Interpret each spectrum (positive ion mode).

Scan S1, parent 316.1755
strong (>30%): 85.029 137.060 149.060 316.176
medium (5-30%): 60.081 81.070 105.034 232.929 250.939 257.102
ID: acylcarnitine; CAR 8:2;O2; C15H25NO6; [M+H]+. The places of the oxygens and of any double bond are not determined. tR 2.0 min.
Fragment ions: 60.081 C3H10N+ | 81.070 C6H9+ | 85.029 C4H5O2+ | 105.034 C7H5O+ | 137.060 C8H9O2+ | 149.060 C9H9O2+ | 257.102 C12H17O6+ | 316.176 C15H26NO6+ (precursor)

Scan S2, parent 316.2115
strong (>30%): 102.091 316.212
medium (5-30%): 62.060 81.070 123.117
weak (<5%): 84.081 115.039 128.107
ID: Ion C16H30NO5+, likely [M+H]+ of C16H29NO5; structure open. Class: Fatty Acyls. Estimated probability 0.91. tR 2.0 min.
Fragment ions: 62.060 C2H8NO+ | 81.070 C6H9+ | 102.091 C5H12NO+ | 123.117 C9H15+ | 316.212 C16H30NO5+ (precursor)
Possible structures for C16H29NO5 [M+H]+ (probability): COC(=O)CCC(=O)OCCN1C(C)(C)CC(O)CC1(C)C: 0.11 | CC1(C)CC(OC(=O)CCCC(=O)O)CC(C)(C)N1CCO (in silico): 0.03 | COC(=O)CCC(=O)OC1CC(C)(C)N(CCO)C(C)(C)C1 (in silico): 0.03 | not listed: 0.83

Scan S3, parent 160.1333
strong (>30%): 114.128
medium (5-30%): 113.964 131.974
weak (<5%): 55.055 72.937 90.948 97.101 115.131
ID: Composition C8H18NO2+; not identified further. Class: Carboxylic acids and derivatives. Estimated probability 1.00. tR 2.0 min.
Fragment ions: 114.128 C7H16N+

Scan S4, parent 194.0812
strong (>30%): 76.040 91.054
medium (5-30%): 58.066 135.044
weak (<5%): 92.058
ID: [M+H]+ of C10H11NO3: Phenylacetylglycine, O=C(O)CNC(=O)Cc1ccccc1. Class: Carboxylic acids and derivatives. Estimated probability 0.93. tR 2.1 min.
Fragment ions: 58.066 C3H8N+ | 76.040 C2H6NO2+ | 91.054 C7H7+ benzyl/tropylium | 135.044 C8H7O2+
Possible structures for C10H11NO3 [M+H]+ (probability): Phenylacetylglycine, O=C(O)CNC(=O)Cc1ccccc1: 0.93 | not listed: 0.07

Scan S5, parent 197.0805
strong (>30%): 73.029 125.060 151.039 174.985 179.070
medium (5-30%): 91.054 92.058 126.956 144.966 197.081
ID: Ion C10H13O4+, likely [M+H]+ of C10H12O4; structure open. Class: Organooxygen compounds. Estimated probability 0.93. tR 2.1 min.
Fragment ions: 73.029 C3H5O2+ | 91.054 C7H7+ | 125.060 C7H9O2+ | 151.039 C8H7O3+ | 179.070 C10H11O3+ | 197.081 C10H13O4+ (precursor)
Possible structures for C10H12O4 [M+H]+ (probability): beta-Hydroxypropiovanillone, COc1cc(C(=O)CCO)ccc1O: 0.19 | not listed: 0.81

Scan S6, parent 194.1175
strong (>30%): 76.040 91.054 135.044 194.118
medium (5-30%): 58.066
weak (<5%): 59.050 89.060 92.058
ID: Composition C11H16NO2+; not identified further. Estimated probability 1.00. tR 2.1 min.
Fragment ions: 58.066 C3H8N+ | 59.050 C3H7O+ | 76.040 C2H6NO2+ | 91.054 C7H7+ | 135.044 C8H7O2+ | 194.118 C11H16NO2+ (precursor)

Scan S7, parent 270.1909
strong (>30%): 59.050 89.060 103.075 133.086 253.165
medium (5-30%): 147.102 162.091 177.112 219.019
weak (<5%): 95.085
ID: [M+NH4]+ of C11H24O6: 2,5,8,11,14-Pentaoxahexadecan-16-ol, COCCOCCOCCOCCOCCO. Estimated probability 0.91. tR 2.2 min.
Fragment ions: 59.050 C3H7O+ | 89.060 C4H9O2+ | 95.085 C7H11+ | 103.075 C5H11O2+ (piece *CCOCCOC) | 133.086 C6H13O3+ | 147.102 C7H15O3+ (piece *CCOCCOCCOC) | 177.112 C8H17O4+ | 253.165 C11H25O6+
Possible structures for C11H24O6 [M+NH4]+ (probability): 2,5,8,11,14-Pentaoxahexadecan-16-ol, COCCOCCOCCOCCOCCO: 0.91 | not listed: 0.09

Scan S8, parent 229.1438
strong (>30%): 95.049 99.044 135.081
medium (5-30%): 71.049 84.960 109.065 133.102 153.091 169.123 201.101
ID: Ion C12H21O4+, likely [M+H]+ of C12H20O4; structure open. Estimated probability 0.92. tR 2.2 min.
Fragment ions: 71.049 C4H7O+ | 95.049 C6H7O+ | 99.044 C5H7O2+ | 109.065 C7H9O+ | 133.102 C10H13+ | 135.081 C9H11O+ | 153.091 C9H13O2+ | 169.123 C10H17O2+

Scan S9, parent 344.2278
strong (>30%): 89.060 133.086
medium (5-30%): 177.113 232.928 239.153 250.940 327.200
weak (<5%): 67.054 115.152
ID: [M+NH4]+ of C14H30O8: heptaethylene glycol, OCCOCCOCCOCCOCCOCCOCCO. Class: Organooxygen compounds. Estimated probability 0.95. tR 2.2 min.
Fragment ions: 67.054 C5H7+ | 89.060 C4H9O2+ (piece *CCOCCO) | 133.086 C6H13O3+ (piece *CCOCCOCCO) | 177.113 C8H17O4+ (piece *CCOCCOCCOCCO) | 327.200 C14H31O8+
Possible structures for C14H30O8 [M+NH4]+ (probability): heptaethylene glycol, OCCOCCOCCOCCOCCOCCOCCO: 0.95 | not listed: 0.05

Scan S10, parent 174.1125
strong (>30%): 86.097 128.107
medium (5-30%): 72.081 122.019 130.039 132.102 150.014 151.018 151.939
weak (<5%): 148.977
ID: Ion C8H16NO3+, likely [M+H]+ of C8H15NO3; structure open. Class: Carboxylic acids and derivatives. Estimated probability 0.99. tR 2.3 min.
Fragment ions: 72.081 C4H10N+ | 86.097 C5H12N+ | 128.107 C7H14NO+ | 132.102 C6H14NO2+
Possible structures for C8H15NO3 [M+H]+ (probability): N-acetyl-l-leucine, CC(=O)NC(CC(C)C)C(=O)O: 0.19 | N-Acetyl-allo-isoleucine, CCC(C)C(NC(C)=O)C(=O)O: 0.12 | N-acetyl-d-norleucine, CCCCC(NC(C)=O)C(=O)O: 0.10 | not listed: 0.59

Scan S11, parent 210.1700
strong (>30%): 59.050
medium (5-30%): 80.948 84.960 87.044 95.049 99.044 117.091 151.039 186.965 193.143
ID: Ion C9H24NO4+, likely [M+NH4]+ of C9H20O4; structure open. Estimated probability 0.97. tR 2.3 min.
Fragment ions: 59.050 C3H7O+ | 87.044 C4H7O2+ | 95.049 C6H7O+ | 99.044 C5H7O2+ | 117.091 C6H13O2+ | 193.143 C9H21O4+
Possible structures for C9H20O4 [M+NH4]+ (probability): 2-[2-(2-hydroxypropoxy)propoxy]propan-1-ol, CC(O)COC(C)COC(C)CO: 0.21 | not listed: 0.79

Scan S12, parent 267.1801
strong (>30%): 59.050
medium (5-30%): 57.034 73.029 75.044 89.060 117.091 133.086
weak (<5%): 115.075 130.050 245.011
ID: Ion C12H27O6+, likely [M+H]+ of C12H26O6; structure open. Estimated probability 0.99. tR 2.4 min.
Fragment ions: 57.034 C3H5O+ | 59.050 C3H7O+ | 73.029 C3H5O2+ | 75.044 C3H7O2+ | 89.060 C4H9O2+ | 117.091 C6H13O2+ | 133.086 C6H13O3+
Possible structures for C12H26O6 [M+H]+ (probability): 3-[2-[2-(2-hydroxypropoxy)propoxy]propoxy]propane-1,2-diol, CC(O)COC(C)COC(C)COCC(O)CO: 0.16 | CC(CO)OCC(C)OCC(C)OCC(O)CO: 0.12 | OCCCOCCCOCCCOCC(O)CO (in silico): 0.07 | CC(O)COC(CO)COC(C)COC(C)CO (in silico): 0.03 | not listed: 0.62

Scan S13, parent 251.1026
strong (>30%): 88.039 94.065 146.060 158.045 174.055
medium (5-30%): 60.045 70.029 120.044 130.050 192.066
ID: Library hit: CC(=O)NC(CC(=O)c1ccccc1N)C(=O)O; C12H14N2O4; [M+H]+. tR 2.5 min.
Fragment ions: 60.045 C2H6NO+ | 70.029 C3H4NO+ | 88.039 C3H6NO2+ | 94.065 C6H8N+ (piece *c1ccccc1N) | 120.044 C7H6NO+ (piece *C(=O)c1ccccc1N) | 130.050 C5H8NO3+ (piece *CC(NC(C)=O)C(=O)O) | 146.060 C9H8NO+ | 158.045 C6H8NO4+ (piece *C(=O)CC(NC(C)=O)C(=O)O) | 174.055 C10H8NO2+ | 192.066 C10H10NO3+ (piece *C(CC(=O)c1ccccc1N)C(=O)O)

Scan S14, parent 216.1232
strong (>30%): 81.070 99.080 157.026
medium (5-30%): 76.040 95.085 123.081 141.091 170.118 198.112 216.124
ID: Ion C10H18NO4+, likely [M+H]+ of C10H17NO4; structure open. Class: Carboxylic acids and derivatives. Estimated probability 0.96. tR 2.5 min.
Fragment ions: 76.040 C2H6NO2+ | 81.070 C6H9+ | 95.085 C7H11+ | 99.080 C6H11O+ | 123.081 C8H11O+ | 141.091 C8H13O2+ | 170.118 C9H16NO2+ | 198.112 C10H16NO3+ | 216.124 C10H18NO4+ (precursor)
Possible structures for C10H17NO4 [M+H]+ (probability): CC1CCCC(CC(=O)NCC(=O)O)O1 (in silico): 0.15 | not listed: 0.85

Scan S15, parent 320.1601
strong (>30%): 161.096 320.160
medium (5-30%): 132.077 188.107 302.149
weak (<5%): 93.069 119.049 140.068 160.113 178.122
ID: Ion formula probably C16H22N3O4+. Another ion of the same compound would help confirm this. Estimated probability 0.69. tR 2.5 min.
Fragment ions: 93.069 C7H9+ | 119.049 C8H7O+ | 132.077 C4H10N3O2+ | 160.113 C11H14N+ | 161.096 C11H13O+ | 178.122 C11H16NO+ | 188.107 C12H14NO+ | 302.149 C16H20N3O3+ | 320.160 C16H22N3O4+ (precursor)

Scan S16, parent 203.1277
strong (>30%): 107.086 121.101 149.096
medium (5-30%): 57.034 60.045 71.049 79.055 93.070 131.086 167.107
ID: Ion C10H19O4+, likely [M+H]+ of C10H18O4; structure open. Estimated probability 0.90. tR 2.6 min.
Fragment ions: 57.034 C3H5O+ | 71.049 C4H7O+ | 79.055 C6H7+ | 93.070 C7H9+ | 107.086 C8H11+ | 121.101 C9H13+ | 131.086 C10H11+ | 149.096 C10H13O+ | 167.107 C10H15O2+

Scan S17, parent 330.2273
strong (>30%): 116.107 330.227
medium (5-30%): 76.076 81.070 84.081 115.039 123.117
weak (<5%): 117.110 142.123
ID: Ion C17H32NO5+, likely [M+H]+ of C17H31NO5; structure open. Class: Fatty Acyls. Estimated probability 0.97. tR 2.6 min.
Fragment ions: 76.076 C3H10NO+ | 81.070 C6H9+ | 84.081 C5H10N+ | 115.039 C5H7O3+ | 116.107 C6H14NO+ | 123.117 C9H15+ | 330.227 C17H32NO5+ (precursor)
Possible structures for C17H31NO5 [M+H]+ (probability): COCCN1C(C)(C)CC(OC(=O)CCCC(=O)O)CC1(C)C (in silico): 0.09 | COCCN1C(C)(C)CC(OC(=O)CCC(=O)OC)CC1(C)C (in silico): 0.06 | not listed: 0.85

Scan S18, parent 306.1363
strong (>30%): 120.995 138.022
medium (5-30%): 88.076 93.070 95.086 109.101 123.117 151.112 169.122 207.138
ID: Composition C13H24NO5S+; not identified further. Estimated probability 0.97. tR 2.6 min.
Fragment ions: 88.076 C4H10NO+ | 93.070 C7H9+ | 95.086 C7H11+ | 109.101 C8H13+ | 120.995 C3H5O3S+ | 123.117 C9H15+ | 138.022 C3H8NO3S+ | 151.112 C10H15O+ | 169.122 C10H17O2+ | 207.138 C13H19O2+

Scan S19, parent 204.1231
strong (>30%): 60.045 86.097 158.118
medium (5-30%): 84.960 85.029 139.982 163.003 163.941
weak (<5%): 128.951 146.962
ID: Composition C9H18NO4+; not identified further. Estimated probability 1.00. tR 2.7 min.
Fragment ions: 60.045 C2H6NO+ | 85.029 C4H5O2+ | 86.097 C5H12N+ | 158.118 C8H16NO2+

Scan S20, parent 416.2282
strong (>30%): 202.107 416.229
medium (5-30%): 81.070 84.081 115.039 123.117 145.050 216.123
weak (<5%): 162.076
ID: Ion C20H34NO8+, likely [M+H]+ of C20H33NO8; structure open. Estimated probability 0.95. tR 2.7 min.
Fragment ions: 81.070 C6H9+ | 84.081 C5H10N+ | 115.039 C5H7O3+ | 123.117 C9H15+ | 145.050 C6H9O4+ | 162.076 C6H12NO4+ | 202.107 C9H16NO4+ | 216.123 C10H18NO4+ | 416.229 C20H34NO8+ (precursor)
Possible structures for C20H33NO8 [M+H]+ (probability): COC(=O)CCC(=O)OC1CC(C)(C)N(CCOC(=O)CCC(=O)O)C(C)(C)C1 (in silico): 0.21 | not listed: 0.79

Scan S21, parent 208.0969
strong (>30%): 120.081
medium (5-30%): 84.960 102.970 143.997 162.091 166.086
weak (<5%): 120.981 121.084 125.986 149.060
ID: [M+H]+ of C11H13NO3: N-acetylphenylalanine, CC(=O)NC(Cc1ccccc1)C(=O)O. Class: Carboxylic acids and derivatives. Estimated probability 0.93. tR 2.7 min.
Fragment ions: 120.081 C8H10N+ phenylalanine immonium | 162.091 C10H12NO+ | 166.086 C9H12NO2+
Possible structures for C11H13NO3 [M+H]+ (probability): N-acetylphenylalanine, CC(=O)NC(Cc1ccccc1)C(=O)O: 0.93 | not listed: 0.07

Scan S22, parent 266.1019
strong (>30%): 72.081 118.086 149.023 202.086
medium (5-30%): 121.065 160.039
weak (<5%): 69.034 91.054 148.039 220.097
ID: Ion C13H16NO5+, likely [M+H]+ of C13H15NO5; structure open. Estimated probability 1.00. tR 2.7 min.
Fragment ions: 72.081 C4H10N+ | 118.086 C5H12NO2+ | 121.065 C8H9O+ | 148.039 C8H6NO2+ | 149.023 C8H5O3+ | 160.039 C9H6NO2+ | 202.086 C12H12NO2+ | 220.097 C12H14NO3+
Possible structures for C13H15NO5 [M+H]+ (probability): 2-(1-carboxybutylcarbamoyl)benzoic acid, CCCC(NC(=O)c1ccccc1C(=O)O)C(=O)O: 0.18 | 2-[(1-carboxy-2-methylpropyl)carbamoyl]benzoic acid, CC(C)C(NC(=O)c1ccccc1C(=O)O)C(=O)O: 0.10 | not listed: 0.72

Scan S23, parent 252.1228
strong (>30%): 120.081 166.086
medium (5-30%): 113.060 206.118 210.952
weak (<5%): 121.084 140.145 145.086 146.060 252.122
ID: Ion C13H18NO4+, likely [M+H]+ of C13H17NO4; structure open. Class: Carboxylic acids and derivatives. Estimated probability 0.97. tR 2.7 min.
Fragment ions: 113.060 C6H9O2+ | 120.081 C8H10N+ | 145.086 C7H13O3+ | 166.086 C9H12NO2+ | 206.118 C12H16NO2+ | 252.122 C13H18NO4+ (precursor)

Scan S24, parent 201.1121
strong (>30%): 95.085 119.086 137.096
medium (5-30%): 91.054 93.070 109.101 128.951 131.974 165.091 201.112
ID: Composition C10H17O4+; not identified further. Estimated probability 1.00. tR 2.7 min.
Fragment ions: 91.054 C7H7+ | 93.070 C7H9+ | 95.085 C7H11+ | 109.101 C8H13+ | 119.086 C9H11+ | 137.096 C9H13O+ | 165.091 C10H13O2+ | 201.112 C10H17O4+ (precursor)

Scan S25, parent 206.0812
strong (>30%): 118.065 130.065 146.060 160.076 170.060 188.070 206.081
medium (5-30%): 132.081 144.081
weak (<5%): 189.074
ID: Neutral formula C11H11NO3 ([M+H]+); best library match Indolelactic acid, SMILES O=C(O)C(O)Cc1c[nH]c2ccccc12. Class: Indoles and derivatives. tR 2.8 min.
Fragment ions: 118.065 C8H8N+ (piece *c1c[nH]c2ccccc12) | 130.065 C9H8N+ indolylmethyl (quinolinium) | 132.081 C9H10N+ (piece *Cc1c[nH]c2ccccc12) | 144.081 C10H10N+ | 146.060 C9H8NO+ | 160.076 C10H10NO+ | 170.060 C11H8NO+ | 188.070 C11H10NO2+ | 206.081 C11H12NO3+ (precursor)

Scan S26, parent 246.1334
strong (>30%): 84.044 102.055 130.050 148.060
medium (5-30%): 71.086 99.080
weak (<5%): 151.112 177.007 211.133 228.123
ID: Putatively Glu-C6:0 (C11H19NO5, [M+H]+): CCCCCC(=O)NC(CCC(=O)O)C(=O)O. tR 2.8 min.
Fragment ions: 84.044 C4H6NO+ | 99.080 C6H11O+ (piece *C(=O)CCCCC) | 102.055 C4H8NO2+ | 130.050 C5H8NO3+ | 148.060 C5H10NO4+ (piece *NC(CCC(=O)O)C(=O)O)

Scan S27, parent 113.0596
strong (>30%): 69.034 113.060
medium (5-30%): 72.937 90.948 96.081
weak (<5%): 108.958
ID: Composition C6H9O2+; not identified further. Estimated probability 0.98. tR 2.9 min.
Fragment ions: 69.034 C4H5O+ | 113.060 C6H9O2+ (precursor)
Possible structures for C6H10O3 [M+H-H2O]+ (probability): (Hydroxyethyl)methacrylate, C=C(C)C(=O)OCCO: 0.46 | not listed: 0.54

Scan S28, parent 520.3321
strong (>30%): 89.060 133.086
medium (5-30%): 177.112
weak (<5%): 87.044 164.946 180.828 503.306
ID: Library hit: undecaethylene glycol; C22H46O12; [M+NH4]+; OCCOCCOCCOCCOCCOCCOCCOCCOCCOCCOCCO. Belongs to Organooxygen compounds. tR 2.9 min.
Fragment ions: 87.044 C4H7O2+ | 89.060 C4H9O2+ (piece *CCOCCO) | 133.086 C6H13O3+ (piece *CCOCCOCCO) | 177.112 C8H17O4+ (piece *CCOCCOCCOCCO) | 503.306 C22H47O12+

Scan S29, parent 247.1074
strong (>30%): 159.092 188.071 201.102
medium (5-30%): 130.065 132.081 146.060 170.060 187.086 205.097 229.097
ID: Neutral formula C13H14N2O3 ([M+H]+); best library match N-Acetyltryptophan, SMILES C(C)(=O)NC(Cc1c[nH]c2ccccc12)C(=O)O. tR 2.9 min.
Fragment ions: 130.065 C9H8N+ indolylmethyl (quinolinium) | 132.081 C9H10N+ (piece *Cc1c[nH]c2ccccc12) | 146.060 C9H8NO+ | 159.092 C10H11N2+ tryptophan immonium | 170.060 C11H8NO+ | 187.086 C11H11N2O+ | 188.071 C11H10NO2+ (piece *C(Cc1c[nH]c2ccccc12)C(=O)O) | 201.102 C12H13N2O+ | 205.097 C11H13N2O2+ | 229.097 C13H13N2O2+

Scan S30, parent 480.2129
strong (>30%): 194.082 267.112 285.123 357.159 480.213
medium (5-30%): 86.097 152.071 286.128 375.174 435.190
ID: Ion C26H30N3O6+, likely [M+H]+ of C26H29N3O6; structure open. Class: Tetrapyrroles and derivatives. Estimated probability 0.92. tR 3.0 min.
Fragment ions: 86.097 C5H12N+ | 152.071 C8H10NO2+ | 194.082 C10H12NO3+ | 267.112 C16H15N2O2+ | 285.123 C16H17N2O3+ | 357.159 C23H21N2O2+ | 435.190 C25H27N2O5+ | 480.213 C26H30N3O6+ (precursor)
Possible structures for C26H29N3O6 [M+H]+ (probability): C=CC1=C(C)C(=Cc2[nH]c(Cc3[nH]c(C=O)c(C)c3CCC(=O)O)c(CCC(=O)O)c2C)NC1=O: 0.11 | C=CC1=C(C)C(=O)NC1=Cc1[nH]c(Cc2[nH]c(C=O)c(C)c2CCC(=O)O)c(CCC(=O)O)c1C: 0.09 | not listed: 0.80

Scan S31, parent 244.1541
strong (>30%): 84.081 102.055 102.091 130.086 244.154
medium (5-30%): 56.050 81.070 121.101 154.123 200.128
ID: Composition C12H22NO4+; not identified further. Class: Carboxylic acids and derivatives. Estimated probability 1.00. tR 3.0 min.
Fragment ions: 56.050 C3H6N+ | 81.070 C6H9+ | 84.081 C5H10N+ | 102.055 C4H8NO2+ | 102.091 C5H12NO+ | 121.101 C9H13+ | 130.086 C6H12NO2+ | 154.123 C9H16NO+ | 200.128 C10H18NO3+ | 244.154 C12H22NO4+ (precursor)

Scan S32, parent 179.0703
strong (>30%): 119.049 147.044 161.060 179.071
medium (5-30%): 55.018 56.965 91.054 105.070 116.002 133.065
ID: Level 2: Coniferyl aldehyde | C10H10O3 | [M+H]+ | COc1cc(C=CC=O)ccc1O. tR 3.1 min.
Fragment ions: 55.018 C3H3O+ | 91.054 C7H7+ benzyl/tropylium | 105.070 C8H9+ | 119.049 C8H7O+ | 133.065 C9H9O+ | 147.044 C9H7O2+ coumaroyl acylium | 161.060 C10H9O2+ | 179.071 C10H11O3+ (precursor)

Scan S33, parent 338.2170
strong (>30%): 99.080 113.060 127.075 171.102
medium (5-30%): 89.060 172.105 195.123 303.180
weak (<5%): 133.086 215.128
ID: Ion C15H32NO7+, likely [M+NH4]+ of C15H28O7; structure open. Class: Fatty Acyls. Estimated probability 0.98. tR 3.1 min.
Fragment ions: 89.060 C4H9O2+ | 99.080 C6H11O+ | 113.060 C6H9O2+ | 127.075 C7H11O2+ | 171.102 C9H15O3+ | 195.123 C8H19O5+ | 303.180 C15H27O6+
Possible structures for C15H28O7 [M+NH4]+ (probability): CC(=O)CCCCC(=O)OCCOCCOCCOCCO (in silico): 0.14 | CC(=O)CCC(C)C(=O)OCCOCCOCCOCCO (in silico): 0.10 | not listed: 0.76

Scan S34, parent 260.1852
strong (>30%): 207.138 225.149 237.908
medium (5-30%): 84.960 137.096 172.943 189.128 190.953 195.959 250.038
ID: Ion C13H26NO4+, likely [M+NH4]+ of C13H22O4; structure open. Estimated probability 0.98. tR 3.2 min.
Fragment ions: 137.096 C9H13O+ | 189.128 C13H17O+ | 207.138 C13H19O2+ | 225.149 C13H21O3+

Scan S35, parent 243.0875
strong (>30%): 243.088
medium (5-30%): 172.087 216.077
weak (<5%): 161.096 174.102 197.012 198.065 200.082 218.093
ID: [M+H]+ of C12H10N4O2: lumichrome, Cc1cc2nc3[nH]c(=O)[nH]c(=O)c3nc2cc1C. Class: Pteridines and derivatives. Estimated probability 0.95. tR 3.2 min.
Fragment ions: 172.087 C10H10N3+ | 200.082 C11H10N3O+ | 216.077 C11H10N3O2+ | 243.088 C12H11N4O2+ (precursor)
Possible structures for C12H10N4O2 [M+H]+ (probability): lumichrome, Cc1cc2nc3[nH]c(=O)[nH]c(=O)c3nc2cc1C: 0.95 | not listed: 0.05

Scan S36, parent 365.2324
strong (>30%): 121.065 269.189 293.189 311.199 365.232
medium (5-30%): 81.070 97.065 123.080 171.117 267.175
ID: Ion C21H33O5+, likely [M+H]+ of C21H32O5; structure open. Class: Steroids and steroid derivatives. Estimated probability 0.95. tR 3.2 min.
Fragment ions: 81.070 C6H9+ | 97.065 C6H9O+ | 121.065 C8H9O+ | 123.080 C8H11O+ | 171.117 C13H15+ | 267.175 C19H23O+ | 269.189 C19H25O+ | 293.189 C21H25O+ | 311.199 C21H27O2+ | 365.232 C21H33O5+ (precursor)
Possible structures for C21H32O5 [M+H]+ (probability): 20alpha-Dihydrocortisol, CC12CCC(=O)C=C1CCC1C2C(O)CC2(C)C1CCC2(O)C(O)CO: 0.46 | CC12C(=CC(=O)CC1O)CCC1C2CCC2(C)C1CCC2(O)C(O)CO: 0.08 | not listed: 0.46

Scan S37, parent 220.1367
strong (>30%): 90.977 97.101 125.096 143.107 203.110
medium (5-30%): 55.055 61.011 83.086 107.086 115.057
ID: Composition C10H22NO2S+; not identified further. Class: Lactones. Estimated probability 0.96. tR 3.3 min.
Fragment ions: 55.055 C4H7+ | 61.011 C2H5S+ | 83.086 C6H11+ | 97.101 C7H13+ | 107.086 C8H11+ | 115.057 C6H11S+ | 125.096 C8H13O+ | 143.107 C8H15O2+ | 203.110 C10H19O2S+

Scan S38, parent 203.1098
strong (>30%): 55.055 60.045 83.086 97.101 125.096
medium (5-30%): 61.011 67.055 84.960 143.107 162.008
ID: Composition C10H19O2S+; not identified further. Estimated probability 0.98. tR 3.3 min.
Fragment ions: 55.055 C4H7+ | 61.011 C2H5S+ | 67.055 C5H7+ | 83.086 C6H11+ | 97.101 C7H13+ | 125.096 C8H13O+ | 143.107 C8H15O2+
